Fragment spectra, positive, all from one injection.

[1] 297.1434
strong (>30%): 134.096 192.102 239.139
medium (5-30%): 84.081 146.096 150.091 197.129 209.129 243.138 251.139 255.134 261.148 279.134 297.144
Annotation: Likely formula C14H20N2O5 ([M+H]+, ion C14H21N2O5+). Likely class: Carboxylic acids and derivatives. Estimated probability 0.97. Observed at 135 s.
Possible structures for C14H20N2O5 [M+H]+ (probability): 0.11 CC(=O)NC(CCCCn1cccc1C(=O)CO)C(=O)O (in silico); 0.03 CC(=O)NC(CCCCn1c(C=O)ccc1CO)C(=O)O (in silico); 0.86 not listed
Assigned peaks: 84.081 C5H10N+; 134.096 C9H12N+; 146.096 C10H12N+; 150.091 C9H12NO+; 192.102 C11H14NO2+; 197.129 C10H17N2O2+; 209.129 C11H17N2O2+ (loss of C3H4O3); 239.139 C12H19N2O3+ (loss of C2H2O2); 251.139 C13H19N2O3+ (loss of CH2O2); 255.134 C12H19N2O4+ (loss of C2H2O); 279.134 C14H19N2O4+ (loss of H2O); 297.144 C14H21N2O5+ precursor

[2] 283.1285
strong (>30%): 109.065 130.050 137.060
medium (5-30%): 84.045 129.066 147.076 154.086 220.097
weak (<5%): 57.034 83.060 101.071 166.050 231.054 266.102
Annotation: Level 3: related to the [M+H]+ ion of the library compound, CC=CC=CC(=O)NC(CCC(N)=O)C(=O)O, with +C2H2O (+42.0106 Da). So [M+H]+ of C13H18N2O5. The formula is firmer than the structure. Observed at 136 s.
Assigned peaks: 57.034 C3H5O+; 83.060 C4H7N2+; 84.045 C4H6NO+; 101.071 C4H9N2O+; 109.065 C7H9O+; 129.066 C5H9N2O2+; 130.050 C5H8NO3+; 137.060 C8H9O2+; 147.076 C5H11N2O3+; 154.086 C8H12NO2+; 266.102 C13H16NO5+ (loss of NH3)

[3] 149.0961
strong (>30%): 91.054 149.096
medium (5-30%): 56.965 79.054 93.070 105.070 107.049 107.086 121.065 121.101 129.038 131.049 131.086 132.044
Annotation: Ion formula C10H13O+; adduct and structure open. Estimated probability 1.00. Observed at 136 s.
Assigned peaks: 79.054 C6H7+ (loss of C4H6O); 91.054 C7H7+ (loss of C3H6O); 93.070 C7H9+ (loss of C3H4O); 105.070 C8H9+ (loss of C2H4O); 107.049 C7H7O+ (loss of C3H6); 107.086 C8H11+ (loss of C2H2O); 121.065 C8H9O+ (loss of C2H4); 121.101 C9H13+ (loss of CO); 131.086 C10H11+ (loss of H2O); 149.096 C10H13O+ precursor

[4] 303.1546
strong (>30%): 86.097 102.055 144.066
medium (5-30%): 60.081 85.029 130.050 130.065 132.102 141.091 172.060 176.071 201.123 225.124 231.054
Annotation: Likely formula C13H22N2O6 ([M+H]+, ion C13H23N2O6+). Estimated probability 0.88. Observed at 136 s.
Assigned peaks: 60.081 C3H10N+; 85.029 C4H5O2+; 86.097 C5H12N+; 102.055 C4H8NO2+; 130.050 C5H8NO3+; 130.065 C9H8N+; 132.102 C6H14NO2+; 141.091 C8H13O2+; 144.066 C6H10NO3+; 172.060 C7H10NO4+; 176.071 C10H10NO2+; 201.123 C9H17N2O3+; 225.124 C11H17N2O3+ (loss of C2H6O3)

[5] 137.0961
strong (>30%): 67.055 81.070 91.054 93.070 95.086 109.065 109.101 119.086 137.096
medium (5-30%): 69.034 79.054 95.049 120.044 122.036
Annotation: Ion formula C9H13O+; adduct and structure open. Estimated probability 1.00. Observed at 137 s.
Assigned peaks: 67.055 C5H7+ (loss of C4H6O); 69.034 C4H5O+ (loss of C5H8); 79.054 C6H7+ (loss of C3H6O); 81.070 C6H9+ (loss of C3H4O); 91.054 C7H7+ (loss of C2H6O); 93.070 C7H9+ (loss of C2H4O); 95.049 C6H7O+ (loss of C3H6); 95.086 C7H11+ (loss of C2H2O); 109.065 C7H9O+ (loss of C2H4); 109.101 C8H13+ (loss of CO); 119.086 C9H11+ (loss of H2O); 137.096 C9H13O+ precursor

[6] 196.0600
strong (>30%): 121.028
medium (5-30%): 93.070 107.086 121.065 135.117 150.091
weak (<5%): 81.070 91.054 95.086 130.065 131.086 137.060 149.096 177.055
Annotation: Ion formula C9H10NO4+; adduct and structure open. Estimated probability 0.99. Observed at 137 s.
Assigned peaks: 81.070 C6H9+; 93.070 C7H9+; 121.028 C7H5O2+ (loss of C2H5NO2); 121.065 C8H9O+ (loss of CHNO3); 137.060 C8H9O2+ (loss of CHNO2)

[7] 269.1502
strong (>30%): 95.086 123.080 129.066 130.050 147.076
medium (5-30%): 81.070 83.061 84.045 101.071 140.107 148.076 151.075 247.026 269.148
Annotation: Likely formula C13H20N2O4 ([M+H]+, ion C13H21N2O4+). Estimated probability 0.74. Observed at 137 s.
Assigned peaks: 81.070 C6H9+; 83.061 C4H7N2+; 84.045 C4H6NO+; 95.086 C7H11+; 101.071 C4H9N2O+; 123.080 C8H11O+; 129.066 C5H9N2O2+; 130.050 C5H8NO3+; 140.107 C8H14NO+; 147.076 C5H11N2O3+; 148.076 C9H10NO+; 151.075 C9H11O2+; 269.148 C13H21N2O4+ precursor

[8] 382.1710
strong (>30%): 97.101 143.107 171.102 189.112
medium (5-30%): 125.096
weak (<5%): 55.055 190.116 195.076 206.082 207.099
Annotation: Likely formula C15H24O10 ([M+NH4]+, ion C15H28NO10+). Estimated probability 0.97. Observed at 138 s.
Assigned peaks: 97.101 C7H13+; 125.096 C8H13O+; 143.107 C8H15O2+; 171.102 C9H15O3+; 189.112 C9H17O4+

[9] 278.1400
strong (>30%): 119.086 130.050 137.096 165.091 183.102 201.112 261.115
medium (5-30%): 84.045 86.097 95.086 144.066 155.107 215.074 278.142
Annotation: Ion formula C12H24NO4S+; adduct and structure open. Estimated probability 0.99. Observed at 138 s.
Assigned peaks: 95.086 C7H11+; 119.086 C9H11+; 137.096 C9H13O+; 155.107 C9H15O2+; 165.091 C10H13O2+; 183.102 C10H15O3+ (loss of C2H9NOS); 201.112 C10H17O4+ (loss of C2H7NS); 215.074 C10H15O3S+ (loss of C2H9NO); 261.115 C12H21O4S+ (loss of NH3); 278.142 C12H24NO4S+ precursor

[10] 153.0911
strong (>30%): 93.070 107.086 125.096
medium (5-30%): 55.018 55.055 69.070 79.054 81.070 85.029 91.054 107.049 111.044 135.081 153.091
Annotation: Ion formula C9H13O2+; adduct and structure open. Estimated probability 1.00. Observed at 139 s.
Assigned peaks: 55.018 C3H3O+ (loss of C6H10O); 55.055 C4H7+ (loss of C5H6O2); 69.070 C5H9+ (loss of C4H4O2); 79.054 C6H7+ (loss of C3H6O2); 81.070 C6H9+ (loss of C3H4O2); 85.029 C4H5O2+ (loss of C5H8); 91.054 C7H7+ (loss of C2H6O2); 93.070 C7H9+ (loss of C2H4O2); 107.049 C7H7O+ (loss of C2H6O); 107.086 C8H11+ (loss of CH2O2); 111.044 C6H7O2+ (loss of C3H6); 125.096 C8H13O+ (loss of CO); 135.081 C9H11O+ (loss of H2O); 153.091 C9H13O2+ precursor

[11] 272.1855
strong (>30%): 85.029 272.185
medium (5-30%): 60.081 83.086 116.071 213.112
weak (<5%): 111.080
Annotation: Level 3: CAR 7:1 | C14H25NO4 | [M+H]+. Observed at 140 s.
Assigned peaks: 60.081 C3H10N+; 83.086 C6H11+; 85.029 C4H5O2+; 111.080 C7H11O+; 116.071 C5H10NO2+; 213.112 C11H17O4+ (loss of C3H9N); 272.185 C14H26NO4+ precursor

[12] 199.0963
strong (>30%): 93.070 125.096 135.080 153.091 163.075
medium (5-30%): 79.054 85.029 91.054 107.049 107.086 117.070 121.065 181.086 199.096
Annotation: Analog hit: Alyxialactone | CC1C(O)CC2C(CO)C(=O)OCC12 | [M+H]+ | delta -2.0157 | -H2. Likely C10H14O4, observed as [M+H]+. The formula is firmer than the structure. Observed at 140 s.
Assigned peaks: 79.054 C6H7+; 91.054 C7H7+; 93.070 C7H9+; 107.049 C7H7O+ (loss of C3H8O3); 107.086 C8H11+ (loss of C2H4O4); 117.070 C9H9+ (loss of CH6O4); 121.065 C8H9O+ (loss of C2H6O3); 125.096 C8H13O+ (loss of C2H2O3); 135.080 C9H11O+ (loss of CH2O2 + H2O); 153.091 C9H13O2+ (loss of CH2O2); 163.075 C10H11O2+ (loss of 2 H2O); 181.086 C10H13O3+ (loss of H2O); 199.096 C10H15O4+ precursor

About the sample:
Source: Homo sapiens
Mass spectrometer: Q Exactive
Preparation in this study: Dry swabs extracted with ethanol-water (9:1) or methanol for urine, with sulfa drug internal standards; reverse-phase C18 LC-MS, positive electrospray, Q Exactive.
Sample metadata: material: urine; method: C18 positive ESI, Q Exactive; clinical group: healthy; extract: methanol
Data set: Amerindians UrbanizationGradient
Accession: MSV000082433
